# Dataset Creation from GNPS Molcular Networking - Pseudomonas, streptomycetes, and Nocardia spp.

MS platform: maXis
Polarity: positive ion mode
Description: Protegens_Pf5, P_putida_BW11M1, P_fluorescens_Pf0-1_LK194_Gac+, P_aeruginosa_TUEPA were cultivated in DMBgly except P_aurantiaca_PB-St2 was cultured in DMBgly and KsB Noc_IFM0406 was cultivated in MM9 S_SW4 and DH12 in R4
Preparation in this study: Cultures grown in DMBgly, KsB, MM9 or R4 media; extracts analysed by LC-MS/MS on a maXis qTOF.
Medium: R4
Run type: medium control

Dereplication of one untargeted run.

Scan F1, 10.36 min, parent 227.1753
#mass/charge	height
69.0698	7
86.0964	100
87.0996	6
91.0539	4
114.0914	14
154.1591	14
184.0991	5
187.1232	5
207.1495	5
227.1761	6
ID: Composition C12H23N2O2+; not identified further. Likely class: Carboxylic acids and derivatives. (p = 1.00).
Assigned peaks: m/z 69.0698 C5H9+ (loss of C7H14N2O2) | m/z 86.0964 C5H12N+ (loss of C7H11NO2) | m/z 91.0539 C7H7+ (loss of C5H16N2O2) | m/z 114.0914 C6H12NO+ (loss of C6H11NO) | m/z 154.1591 C10H20N+ (loss of C2H3NO2) | m/z 227.1761 C12H23N2O2+ precursor

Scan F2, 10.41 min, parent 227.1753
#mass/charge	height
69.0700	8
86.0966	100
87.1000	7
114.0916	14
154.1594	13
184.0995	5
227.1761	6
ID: Composition C12H23N2O2+; not identified further. Likely class: Carboxylic acids and derivatives. (p = 1.00).
Assigned peaks: m/z 69.0700 C5H9+ (loss of C7H14N2O2) | m/z 86.0966 C5H12N+ (loss of C7H11NO2) | m/z 114.0916 C6H12NO+ (loss of C6H11NO) | m/z 154.1594 C10H20N+ (loss of C2H3NO2) | m/z 227.1761 C12H23N2O2+ precursor

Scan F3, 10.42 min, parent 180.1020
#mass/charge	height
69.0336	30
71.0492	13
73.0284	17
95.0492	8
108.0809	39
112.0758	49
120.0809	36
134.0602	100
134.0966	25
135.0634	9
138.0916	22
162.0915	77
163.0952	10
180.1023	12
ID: Composition C10H14NO2+; not identified further. (p = 1.00).
Assigned peaks: m/z 69.0336 C4H5O+ (loss of C6H9NO) | m/z 71.0492 C4H7O+ (loss of C6H7NO) | m/z 73.0284 C3H5O2+ (loss of C7H9N) | m/z 95.0492 C6H7O+ (loss of C4H7NO) | m/z 108.0809 C7H10N+ (loss of C3H4O2) | m/z 112.0758 C6H10NO+ (loss of C4H4O) | m/z 120.0809 C8H10N+ (loss of C2H4O2) | m/z 134.0602 C8H8NO+ (loss of C2H6O) | m/z 134.0966 C9H12N+ (loss of CH2O2) | m/z 138.0916 C8H12NO+ (loss of C2H2O) | m/z 162.0915 C10H12NO+ (loss of H2O) | m/z 180.1023 C10H14NO2+ precursor

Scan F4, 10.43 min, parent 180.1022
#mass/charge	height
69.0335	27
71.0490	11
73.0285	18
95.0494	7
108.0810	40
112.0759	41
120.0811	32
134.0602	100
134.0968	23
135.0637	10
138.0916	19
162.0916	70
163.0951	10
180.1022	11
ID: Composition C10H14NO2+; not identified further. (p = 1.00).
Assigned peaks: m/z 69.0335 C4H5O+ (loss of C6H9NO) | m/z 71.0490 C4H7O+ (loss of C6H7NO) | m/z 73.0285 C3H5O2+ (loss of C7H9N) | m/z 95.0494 C6H7O+ (loss of C4H7NO) | m/z 108.0810 C7H10N+ (loss of C3H4O2) | m/z 112.0759 C6H10NO+ (loss of C4H4O) | m/z 120.0811 C8H10N+ (loss of C2H4O2) | m/z 134.0602 C8H8NO+ (loss of C2H6O) | m/z 134.0968 C9H12N+ (loss of CH2O2) | m/z 138.0916 C8H12NO+ (loss of C2H2O) | m/z 162.0916 C10H12NO+ (loss of H2O) | m/z 180.1022 C10H14NO2+ precursor

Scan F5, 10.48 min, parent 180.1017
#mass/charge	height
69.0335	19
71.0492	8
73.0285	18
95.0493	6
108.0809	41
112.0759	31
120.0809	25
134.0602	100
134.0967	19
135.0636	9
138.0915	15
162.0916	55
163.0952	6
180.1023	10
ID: Composition C10H14NO2+; not identified further. (p = 1.00).
Assigned peaks: m/z 69.0335 C4H5O+ (loss of C6H9NO) | m/z 71.0492 C4H7O+ (loss of C6H7NO) | m/z 73.0285 C3H5O2+ (loss of C7H9N) | m/z 95.0493 C6H7O+ (loss of C4H7NO) | m/z 108.0809 C7H10N+ (loss of C3H4O2) | m/z 112.0759 C6H10NO+ (loss of C4H4O) | m/z 120.0809 C8H10N+ (loss of C2H4O2) | m/z 134.0602 C8H8NO+ (loss of C2H6O) | m/z 134.0967 C9H12N+ (loss of CH2O2) | m/z 138.0915 C8H12NO+ (loss of C2H2O) | m/z 162.0916 C10H12NO+ (loss of H2O) | m/z 180.1023 C10H14NO2+ precursor

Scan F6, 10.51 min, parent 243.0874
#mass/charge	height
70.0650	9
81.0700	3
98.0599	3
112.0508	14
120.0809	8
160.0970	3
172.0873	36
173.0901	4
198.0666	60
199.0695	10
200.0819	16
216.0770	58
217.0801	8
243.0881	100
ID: Level 3: C12H10N4O2 | [M+H]+ | lumichrome or isomer | c12cc(C)c(C)cc1nc1c(O)nc(O)nc1n2. Belongs to Organoheterocyclic compounds / Pteridines and derivatives.
Assigned peaks: m/z 172.0873 C10H10N3+ (loss of C2HNO2) | m/z 198.0666 C11H8N3O+ (loss of CH3NO) | m/z 200.0819 C11H10N3O+ (loss of HNCO) | m/z 216.0770 C11H10N3O2+ (loss of HCN) | m/z 243.0881 C12H11N4O2+ precursor

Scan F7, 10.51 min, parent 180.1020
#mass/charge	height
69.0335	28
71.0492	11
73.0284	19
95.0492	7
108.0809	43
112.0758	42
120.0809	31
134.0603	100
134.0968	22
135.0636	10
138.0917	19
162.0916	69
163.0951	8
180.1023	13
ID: Composition C10H14NO2+; not identified further. (p = 1.00).
Assigned peaks: m/z 69.0335 C4H5O+ (loss of C6H9NO) | m/z 71.0492 C4H7O+ (loss of C6H7NO) | m/z 73.0284 C3H5O2+ (loss of C7H9N) | m/z 95.0492 C6H7O+ (loss of C4H7NO) | m/z 108.0809 C7H10N+ (loss of C3H4O2) | m/z 112.0758 C6H10NO+ (loss of C4H4O) | m/z 120.0809 C8H10N+ (loss of C2H4O2) | m/z 134.0603 C8H8NO+ (loss of C2H6O) | m/z 134.0968 C9H12N+ (loss of CH2O2) | m/z 138.0917 C8H12NO+ (loss of C2H2O) | m/z 162.0916 C10H12NO+ (loss of H2O) | m/z 180.1023 C10H14NO2+ precursor

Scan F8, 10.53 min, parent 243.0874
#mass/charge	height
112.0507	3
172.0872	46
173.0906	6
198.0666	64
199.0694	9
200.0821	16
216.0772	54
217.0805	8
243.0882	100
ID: C12H10N4O2, seen as [M+H]+. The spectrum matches lumichrome, Cc1cc2nc3nc(O)nc(O)c3nc2cc1C (MSI level 2). Belongs to Pteridines and derivatives.
Assigned peaks: m/z 172.0872 C10H10N3+ (loss of C2HNO2) | m/z 198.0666 C11H8N3O+ (loss of CH3NO) | m/z 200.0821 C11H10N3O+ (loss of HNCO) | m/z 216.0772 C11H10N3O2+ (loss of HCN) | m/z 243.0882 C12H11N4O2+ precursor

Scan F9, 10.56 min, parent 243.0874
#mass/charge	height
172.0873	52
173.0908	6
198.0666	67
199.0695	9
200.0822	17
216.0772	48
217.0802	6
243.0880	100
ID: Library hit: lumichrome; C12H10N4O2; [M+H]+; Cc1cc2nc3nc(O)nc(O)c3nc2cc1C. Belongs to Pteridines and derivatives.
Assigned peaks: m/z 172.0873 C10H10N3+ (loss of C2HNO2) | m/z 198.0666 C11H8N3O+ (loss of CH3NO) | m/z 200.0822 C11H10N3O+ (loss of HNCO) | m/z 216.0772 C11H10N3O2+ (loss of HCN) | m/z 243.0880 C12H11N4O2+ precursor

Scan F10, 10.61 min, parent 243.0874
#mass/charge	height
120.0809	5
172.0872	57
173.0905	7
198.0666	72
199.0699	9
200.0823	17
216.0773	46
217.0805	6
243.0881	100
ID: C12H10N4O2, seen as [M+H]+. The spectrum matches lumichrome, c1(C)cc2nc3c(O)nc(O)nc3nc2cc1C (MSI level 2). Belongs to Pteridines and derivatives.
Assigned peaks: m/z 172.0872 C10H10N3+ (loss of C2HNO2) | m/z 198.0666 C11H8N3O+ (loss of CH3NO) | m/z 200.0823 C11H10N3O+ (loss of HNCO) | m/z 216.0773 C11H10N3O2+ (loss of HCN) | m/z 243.0881 C12H11N4O2+ precursor

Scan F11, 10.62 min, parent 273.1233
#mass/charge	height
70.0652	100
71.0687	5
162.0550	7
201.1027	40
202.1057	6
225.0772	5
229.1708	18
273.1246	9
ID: Ion C15H17N2O3+, likely [M+H]+ of C15H16N2O3; structure open. (p = 0.71).
Assigned peaks: m/z 70.0652 C4H8N+ | m/z 162.0550 C9H8NO2+ (loss of C6H9NO) | m/z 201.1027 C12H13N2O+ (loss of C3H4O2) | m/z 273.1246 C15H17N2O3+ precursor
Structure candidates for C15H16N2O3 [M+H]+, most likely first: CC(=O)CN1C(=O)C2CCCN2C(=O)c2ccccc21 (10%) | not listed (90%)

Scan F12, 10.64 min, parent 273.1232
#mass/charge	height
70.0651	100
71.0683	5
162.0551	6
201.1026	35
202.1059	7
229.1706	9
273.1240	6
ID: Ion C15H17N2O3+, likely [M+H]+ of C15H16N2O3; structure open. (p = 0.73).
Assigned peaks: m/z 70.0651 C4H8N+ | m/z 162.0551 C9H8NO2+ (loss of C6H9NO) | m/z 201.1026 C12H13N2O+ (loss of C3H4O2) | m/z 273.1240 C15H17N2O3+ precursor
Structure candidates for C15H16N2O3 [M+H]+, most likely first: CC(=O)CN1C(=O)C2CCCN2C(=O)c2ccccc21 (10%) | not listed (90%)

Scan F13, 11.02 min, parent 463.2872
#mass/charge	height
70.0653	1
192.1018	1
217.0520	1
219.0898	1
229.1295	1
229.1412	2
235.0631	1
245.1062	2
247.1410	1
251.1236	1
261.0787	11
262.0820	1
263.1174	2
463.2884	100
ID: No confident match or formula.

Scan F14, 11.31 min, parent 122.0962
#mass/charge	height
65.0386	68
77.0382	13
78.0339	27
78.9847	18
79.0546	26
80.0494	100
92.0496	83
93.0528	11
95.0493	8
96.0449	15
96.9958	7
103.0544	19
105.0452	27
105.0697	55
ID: Ion C8H12N+, likely [M+H]+ of C8H11N; structure open. (p = 0.93).
Assigned peaks: m/z 65.0386 C5H5+ (loss of C3H7N) | m/z 77.0382 C6H5+ (loss of C2H7N) | m/z 78.0339 C5H4N+ (loss of C3H8) | m/z 79.0546 C6H7+ (loss of C2H5N) | m/z 80.0494 C5H6N+ (loss of C3H6) | m/z 92.0496 C6H6N+ (loss of C2H6) | m/z 105.0697 C8H9+ (loss of NH3)

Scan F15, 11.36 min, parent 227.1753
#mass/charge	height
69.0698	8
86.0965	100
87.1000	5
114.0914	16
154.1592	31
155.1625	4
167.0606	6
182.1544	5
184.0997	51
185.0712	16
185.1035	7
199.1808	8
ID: Ion C12H23N2O2+, likely [M+H]+ of C12H22N2O2; structure open. Likely class: Carboxylic acids and derivatives. (p = 0.95).
Assigned peaks: m/z 69.0698 C5H9+ (loss of C7H14N2O2) | m/z 86.0965 C5H12N+ (loss of C7H11NO2) | m/z 114.0914 C6H12NO+ (loss of C6H11NO) | m/z 154.1592 C10H20N+ (loss of C2H3NO2) | m/z 182.1544 C11H20NO+ (loss of CH3NO) | m/z 199.1808 C11H23N2O+ (loss of CO)
Structure candidates, most likely first: Cyclo(L-leucyl-leucyl), CC(C)CC1NC(=O)C(CC(C)C)NC1=O as [M+H]+ (45%) | Cyclo-(Leu-Ile), CCC(C)C1N=C(O)C(CC(C)C)N=C1O as [M+H]+ (8%) | cyclo(L-isoleucyl-isoleucyl), CCC(C)C1NC(=O)C(C(C)CC)NC1=O as [M+H]+ (5%) | Leucylleucine, CC(C)CC(N)C(=O)NC(CC(C)C)C(=O)O as [M+H-H2O]+ (4%) | not listed (38%)

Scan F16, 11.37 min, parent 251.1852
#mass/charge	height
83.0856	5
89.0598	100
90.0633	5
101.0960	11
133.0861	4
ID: C12H26O5, seen as [M+H]+. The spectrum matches Tetraethyleneglycol monobutyl ether, CCCCOCCOCCOCCOCCO (MSI level 2).
Assigned peaks: m/z 83.0856 C6H11+ (loss of C6H16O5) | m/z 89.0598 C4H9O2+ (*CCOCCO) | m/z 101.0960 C6H13O+ (*CCOCCCC) | m/z 133.0861 C6H13O3+ (*CCOCCOCCO)

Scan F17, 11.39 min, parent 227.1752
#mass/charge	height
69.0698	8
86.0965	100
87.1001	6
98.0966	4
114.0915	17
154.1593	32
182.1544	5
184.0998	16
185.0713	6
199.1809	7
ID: Composition C12H23N2O2+; not identified further. Likely class: Carboxylic acids and derivatives. (p = 1.00).
Assigned peaks: m/z 69.0698 C5H9+ (loss of C7H14N2O2) | m/z 86.0965 C5H12N+ (loss of C7H11NO2) | m/z 98.0966 C6H12N+ (loss of C6H11NO2) | m/z 114.0915 C6H12NO+ (loss of C6H11NO) | m/z 154.1593 C10H20N+ (loss of C2H3NO2) | m/z 182.1544 C11H20NO+ (loss of CH3NO) | m/z 199.1809 C11H23N2O+ (loss of CO)

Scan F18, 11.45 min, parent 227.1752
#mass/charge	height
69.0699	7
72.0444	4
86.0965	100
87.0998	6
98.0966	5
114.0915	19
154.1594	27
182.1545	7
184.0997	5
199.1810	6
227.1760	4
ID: Composition C12H23N2O2+; not identified further. Likely class: Carboxylic acids and derivatives. (p = 1.00).
Assigned peaks: m/z 69.0699 C5H9+ (loss of C7H14N2O2) | m/z 72.0444 C3H6NO+ (loss of C9H17NO) | m/z 86.0965 C5H12N+ (loss of C7H11NO2) | m/z 98.0966 C6H12N+ (loss of C6H11NO2) | m/z 114.0915 C6H12NO+ (loss of C6H11NO) | m/z 154.1594 C10H20N+ (loss of C2H3NO2) | m/z 182.1545 C11H20NO+ (loss of CH3NO) | m/z 199.1810 C11H23N2O+ (loss of CO) | m/z 227.1760 C12H23N2O2+ precursor

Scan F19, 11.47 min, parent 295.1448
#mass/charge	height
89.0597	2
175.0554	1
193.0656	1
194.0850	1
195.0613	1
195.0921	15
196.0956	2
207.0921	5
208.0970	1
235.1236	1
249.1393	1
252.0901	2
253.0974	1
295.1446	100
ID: Ion C18H19N2O2+, likely [M+H]+ of C18H18N2O2; structure open. (p = 0.96).
Assigned peaks: m/z 193.0656 C14H9O+ (loss of C4H10N2O) | m/z 195.0921 C13H11N2+ (loss of C5H8O2) | m/z 207.0921 C14H11N2+ (loss of C4H8O2) | m/z 235.1236 C16H15N2+ (loss of C2H4O2) | m/z 249.1393 C17H17N2+ (loss of CH2O2) | m/z 252.0901 C15H12N2O2+• | m/z 253.0974 C15H13N2O2+ (loss of C3H6) | m/z 295.1446 C18H19N2O2+ precursor
Structure candidates for C18H18N2O2 [M+H]+, most likely first: 2-(acridin-9-ylamino)-3-methylbutanoic acid, CC(C)C(Nc1c2ccccc2nc2ccccc12)C(=O)O (28%) | not listed (72%)

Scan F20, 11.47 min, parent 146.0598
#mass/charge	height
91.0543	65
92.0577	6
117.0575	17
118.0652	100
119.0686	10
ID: Composition C9H8NO+; not identified further. (p = 1.00).
Assigned peaks: m/z 91.0543 C7H7+ (loss of C2HNO) | m/z 117.0575 C8H7N+• | m/z 118.0652 C8H8N+ (loss of CO)

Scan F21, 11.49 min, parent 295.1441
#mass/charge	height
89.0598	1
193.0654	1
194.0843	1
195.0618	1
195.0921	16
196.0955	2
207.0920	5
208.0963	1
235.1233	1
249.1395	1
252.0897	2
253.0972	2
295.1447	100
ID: Ion C18H19N2O2+, likely [M+H]+ of C18H18N2O2; structure open. (p = 0.96).
Assigned peaks: m/z 193.0654 C14H9O+ (loss of C4H10N2O) | m/z 195.0921 C13H11N2+ (loss of C5H8O2) | m/z 207.0920 C14H11N2+ (loss of C4H8O2) | m/z 235.1233 C16H15N2+ (loss of C2H4O2) | m/z 249.1395 C17H17N2+ (loss of CH2O2) | m/z 252.0897 C15H12N2O2+• | m/z 253.0972 C15H13N2O2+ (loss of C3H6) | m/z 295.1447 C18H19N2O2+ precursor
Structure candidates for C18H18N2O2 [M+H]+, most likely first: 2-(acridin-9-ylamino)-3-methylbutanoic acid, CC(C)C(Nc1c2ccccc2nc2ccccc12)C(=O)O (28%) | not listed (72%)

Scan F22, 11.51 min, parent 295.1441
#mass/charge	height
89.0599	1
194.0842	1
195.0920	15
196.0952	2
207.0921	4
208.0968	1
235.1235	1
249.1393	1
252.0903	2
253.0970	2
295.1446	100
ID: Ion C18H19N2O2+, likely [M+H]+ of C18H18N2O2; structure open. (p = 0.96).
Assigned peaks: m/z 195.0920 C13H11N2+ (loss of C5H8O2) | m/z 207.0921 C14H11N2+ (loss of C4H8O2) | m/z 235.1235 C16H15N2+ (loss of C2H4O2) | m/z 249.1393 C17H17N2+ (loss of CH2O2) | m/z 252.0903 C15H12N2O2+• | m/z 253.0970 C15H13N2O2+ (loss of C3H6) | m/z 295.1446 C18H19N2O2+ precursor
Structure candidates for C18H18N2O2 [M+H]+, most likely first: 2-(acridin-9-ylamino)-3-methylbutanoic acid, CC(C)C(Nc1c2ccccc2nc2ccccc12)C(=O)O (28%) | not listed (72%)

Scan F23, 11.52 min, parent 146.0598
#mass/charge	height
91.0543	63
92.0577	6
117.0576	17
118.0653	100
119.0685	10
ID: Composition C9H8NO+; not identified further. (p = 1.00).
Assigned peaks: m/z 91.0543 C7H7+ (loss of C2HNO) | m/z 117.0576 C8H7N+• | m/z 118.0653 C8H8N+ (loss of CO)

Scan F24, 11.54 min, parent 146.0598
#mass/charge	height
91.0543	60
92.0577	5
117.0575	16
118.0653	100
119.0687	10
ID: Composition C9H8NO+; not identified further. (p = 1.00).
Assigned peaks: m/z 91.0543 C7H7+ (loss of C2HNO) | m/z 117.0575 C8H7N+• | m/z 118.0653 C8H8N+ (loss of CO)

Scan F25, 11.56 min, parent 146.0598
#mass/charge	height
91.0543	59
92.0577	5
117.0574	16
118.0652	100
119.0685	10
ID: Composition C9H8NO+; not identified further. (p = 1.00).
Assigned peaks: m/z 91.0543 C7H7+ (loss of C2HNO) | m/z 117.0574 C8H7N+• | m/z 118.0652 C8H8N+ (loss of CO)

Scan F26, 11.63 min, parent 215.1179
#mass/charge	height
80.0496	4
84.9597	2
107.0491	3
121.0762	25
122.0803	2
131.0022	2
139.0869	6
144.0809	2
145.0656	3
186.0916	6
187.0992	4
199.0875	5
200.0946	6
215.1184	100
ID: Ion C13H15N2O+, likely [M+H]+ of C13H14N2O; structure open. (p = 0.96).
Assigned peaks: m/z 80.0496 C5H6N+ (loss of C8H9NO) | m/z 107.0491 C7H7O+ (loss of C6H8N2) | m/z 121.0762 C7H9N2+ (loss of C6H6O) | m/z 139.0869 C7H11N2O+ (loss of C6H4) | m/z 144.0809 C10H10N+ (loss of C3H5NO) | m/z 145.0656 C10H9O+ (loss of C3H6N2) | m/z 186.0916 C12H12NO+ (loss of CH3N) | m/z 187.0992 C12H13NO+• | m/z 199.0875 C12H11N2O+ (loss of CH4) | m/z 200.0946 C12H12N2O+• | m/z 215.1184 C13H15N2O+ precursor

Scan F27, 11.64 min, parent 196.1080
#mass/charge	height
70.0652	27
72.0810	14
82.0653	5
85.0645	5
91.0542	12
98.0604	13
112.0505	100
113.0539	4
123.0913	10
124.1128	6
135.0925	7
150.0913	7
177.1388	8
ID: Ion C9H14N3O2+, likely [M+H]+ of C9H13N3O2; structure open. (p = 0.91).
Assigned peaks: m/z 70.0652 C4H8N+ (loss of C5H6N2O2) | m/z 72.0810 C4H10N+ (loss of C5H4N2O2) | m/z 82.0653 C5H8N+ (loss of C4H6N2O2) | m/z 85.0645 C5H9O+ (loss of C4H5N3O) | m/z 91.0542 C7H7+ (loss of C2H7N3O2) | m/z 98.0604 C5H8NO+ (loss of C4H6N2O) | m/z 112.0505 C4H6N3O+ (loss of C5H8O) | m/z 123.0913 C7H11N2+ (loss of C2H3NO2) | m/z 124.1128 C8H14N+ (loss of CN2O2) | m/z 135.0925 C8H11N2+ (loss of CH3NO2)
Structure candidates for C9H13N3O2 [M+H]+, most likely first: 4-amino-1-(5-methyloxolan-2-yl)pyrimidin-2-one, CC1CCC(n2ccc(N)nc2=O)O1 (35%) | 4-amino-1-(oxan-2-yl)pyrimidin-2-one, Nc1ccn(C2CCCCO2)c(=O)n1 (16%) | not listed (49%)

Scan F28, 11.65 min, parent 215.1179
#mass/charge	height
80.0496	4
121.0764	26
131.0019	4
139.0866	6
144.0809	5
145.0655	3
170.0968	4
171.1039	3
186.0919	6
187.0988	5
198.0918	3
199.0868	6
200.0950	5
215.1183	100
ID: Ion C13H15N2O+, likely [M+H]+ of C13H14N2O; structure open. (p = 0.96).
Assigned peaks: m/z 80.0496 C5H6N+ (loss of C8H9NO) | m/z 121.0764 C7H9N2+ (loss of C6H6O) | m/z 139.0866 C7H11N2O+ (loss of C6H4) | m/z 144.0809 C10H10N+ (loss of C3H5NO) | m/z 145.0655 C10H9O+ (loss of C3H6N2) | m/z 170.0968 C12H12N+ (loss of CH3NO) | m/z 171.1039 C12H13N+• | m/z 186.0919 C12H12NO+ (loss of CH3N) | m/z 187.0988 C12H13NO+• | m/z 198.0918 C13H12NO+ (loss of NH3) | m/z 199.0868 C12H11N2O+ (loss of CH4) | m/z 200.0950 C12H12N2O+• | m/z 215.1183 C13H15N2O+ precursor

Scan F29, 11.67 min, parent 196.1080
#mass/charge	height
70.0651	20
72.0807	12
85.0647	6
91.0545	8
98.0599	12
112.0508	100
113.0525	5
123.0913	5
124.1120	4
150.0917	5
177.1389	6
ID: Ion C9H14N3O2+, likely [M+H]+ of C9H13N3O2; structure open. (p = 0.91).
Assigned peaks: m/z 70.0651 C4H8N+ (loss of C5H6N2O2) | m/z 72.0807 C4H10N+ (loss of C5H4N2O2) | m/z 85.0647 C5H9O+ (loss of C4H5N3O) | m/z 91.0545 C7H7+ (loss of C2H7N3O2) | m/z 98.0599 C5H8NO+ (loss of C4H6N2O) | m/z 112.0508 C4H6N3O+ (loss of C5H8O) | m/z 123.0913 C7H11N2+ (loss of C2H3NO2) | m/z 124.1120 C8H14N+ (loss of CN2O2)
Structure candidates for C9H13N3O2 [M+H]+, most likely first: 4-amino-1-(5-methyloxolan-2-yl)pyrimidin-2-one, CC1CCC(n2ccc(N)nc2=O)O1 (35%) | 4-amino-1-(oxan-2-yl)pyrimidin-2-one, Nc1ccn(C2CCCCO2)c(=O)n1 (16%) | not listed (49%)

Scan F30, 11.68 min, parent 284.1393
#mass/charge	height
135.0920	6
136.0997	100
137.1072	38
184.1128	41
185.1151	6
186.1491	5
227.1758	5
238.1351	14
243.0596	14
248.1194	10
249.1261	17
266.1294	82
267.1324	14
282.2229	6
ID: Ion C16H18N3O2+, likely [M+H]+ of C16H17N3O2; structure open. (p = 0.72).
Assigned peaks: m/z 135.0920 C8H11N2+ (loss of C8H7NO2) | m/z 136.0997 C8H12N2+• | m/z 137.1072 C8H13N2+ (loss of C8H5NO2) | m/z 184.1128 C13H14N+ (loss of C3H4N2O2) | m/z 238.1351 C15H16N3+ (loss of CH2O2) | m/z 248.1194 C16H14N3+ (loss of 2 H2O) | m/z 249.1261 C16H15N3+• | m/z 266.1294 C16H16N3O+ (loss of H2O)
Structure candidates for C16H17N3O2 [M+H]+, most likely first: Cc1nc(C)c(CC2(O)C(=O)Nc3ccccc32)nc1C (in silico) (19%) | not listed (81%)

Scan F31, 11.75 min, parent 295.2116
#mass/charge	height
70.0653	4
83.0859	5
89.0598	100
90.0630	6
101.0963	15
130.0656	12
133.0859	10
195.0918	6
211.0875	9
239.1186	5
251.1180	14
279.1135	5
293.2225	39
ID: Ion C14H31O6+, likely [M+H]+ of C14H30O6; structure open. Likely class: Organooxygen compounds. (p = 0.97).
Assigned peaks: m/z 83.0859 C6H11+ | m/z 89.0598 C4H9O2+ | m/z 101.0963 C6H13O+ (loss of C8H18O5) | m/z 133.0859 C6H13O3+ (loss of C8H18O3)
Structure candidates for C14H30O6 [M+H]+, most likely first: 2-[2-[2-[2-(2-butoxyethoxy)ethoxy]ethoxy]ethoxy]ethanol, CCCCOCCOCCOCCOCCOCCO (41%) | not listed (59%)

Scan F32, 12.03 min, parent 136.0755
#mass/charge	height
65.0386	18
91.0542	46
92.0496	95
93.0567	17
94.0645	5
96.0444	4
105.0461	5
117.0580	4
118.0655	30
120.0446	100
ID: Composition C8H10NO+; not identified further. (p = 1.00).
Assigned peaks: m/z 65.0386 C5H5+ (loss of C3H5NO) | m/z 91.0542 C7H7+ (loss of CH3NO) | m/z 92.0496 C6H6N+ (loss of C2H4O) | m/z 93.0567 C6H7N+• | m/z 94.0645 C6H8N+ (loss of C2H2O) | m/z 96.0444 C5H6NO+ (loss of C3H4) | m/z 118.0655 C8H8N+ (loss of H2O) | m/z 120.0446 C7H6NO+ (loss of CH4)

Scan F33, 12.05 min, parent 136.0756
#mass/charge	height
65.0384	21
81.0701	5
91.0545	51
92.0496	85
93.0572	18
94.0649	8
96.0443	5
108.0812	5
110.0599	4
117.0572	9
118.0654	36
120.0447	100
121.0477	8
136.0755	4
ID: Composition C8H10NO+; not identified further. (p = 1.00).
Assigned peaks: m/z 65.0384 C5H5+ (loss of C3H5NO) | m/z 81.0701 C6H9+ (loss of C2HNO) | m/z 91.0545 C7H7+ (loss of CH3NO) | m/z 92.0496 C6H6N+ (loss of C2H4O) | m/z 93.0572 C6H7N+• | m/z 94.0649 C6H8N+ (loss of C2H2O) | m/z 96.0443 C5H6NO+ (loss of C3H4) | m/z 108.0812 C7H10N+ (loss of CO) | m/z 110.0599 C6H8NO+ (loss of C2H2) | m/z 118.0654 C8H8N+ (loss of H2O) | m/z 120.0447 C7H6NO+ (loss of CH4) | m/z 136.0755 C8H10NO+ precursor
